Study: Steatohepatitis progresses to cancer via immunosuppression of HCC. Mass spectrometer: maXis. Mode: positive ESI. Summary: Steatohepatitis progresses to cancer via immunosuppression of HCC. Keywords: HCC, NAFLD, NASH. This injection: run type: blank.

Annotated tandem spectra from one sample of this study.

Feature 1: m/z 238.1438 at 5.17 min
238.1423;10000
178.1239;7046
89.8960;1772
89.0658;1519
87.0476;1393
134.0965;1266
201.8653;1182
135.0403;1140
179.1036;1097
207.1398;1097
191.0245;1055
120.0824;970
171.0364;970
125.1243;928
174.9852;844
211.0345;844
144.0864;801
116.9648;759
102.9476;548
Not annotated.

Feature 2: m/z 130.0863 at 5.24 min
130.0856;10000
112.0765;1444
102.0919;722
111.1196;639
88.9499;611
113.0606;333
Composition C6H12NO2+; not identified further.
Chance of each structure for C6H11NO2 [M+H]+: 0.09 5-hydroxy-3,4-dimethylpyrrolidin-2-one, CC1C(=O)NC(O)C1C | 0.04 3-hydroxy-3,4-dimethylpyrrolidin-2-one, CC1CNC(=O)C1(C)O | 0.04 N-(2-oxopentyl)formamide, CCCC(=O)CNC=O | 0.83 none of these
Annotated peaks: 130.0856 C6H12NO2+ (precursor) | 113.0606 C6H9O2+ loss of NH3 | 112.0765 C6H10NO+ loss of H2O | 102.0919 C5H12NO+ loss of CO

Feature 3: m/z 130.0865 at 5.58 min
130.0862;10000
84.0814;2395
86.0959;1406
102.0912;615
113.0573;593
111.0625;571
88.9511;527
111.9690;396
Composition C6H12NO2+; not identified further.
Annotated peaks: 130.0862 C6H12NO2+ (precursor) | 102.0912 C5H12NO+ loss of CO | 86.0959 C5H12N+ loss of CO2 | 84.0814 C5H10N+ loss of CH2O2

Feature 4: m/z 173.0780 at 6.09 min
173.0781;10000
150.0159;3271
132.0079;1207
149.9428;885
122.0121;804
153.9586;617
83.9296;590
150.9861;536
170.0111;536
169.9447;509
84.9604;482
Unknown.

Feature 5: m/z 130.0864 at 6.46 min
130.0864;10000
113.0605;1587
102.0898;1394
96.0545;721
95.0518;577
Composition C6H12NO2+; not identified further.
Chance of each structure for C6H11NO2 [M+H]+: 0.26 vigabatrin, C=CC(N)CCC(=O)O | 0.04 4-amino-2-methylpent-2-enoic acid, CC(=CC(C)N)C(=O)O | 0.03 2-amino-5-oxohexanal, CC(=O)CCC(N)C=O | 0.67 none of these
Annotated peaks: 130.0864 C6H12NO2+ (precursor) | 113.0605 C6H9O2+ loss of NH3 | 102.0898 C5H12NO+ loss of CO
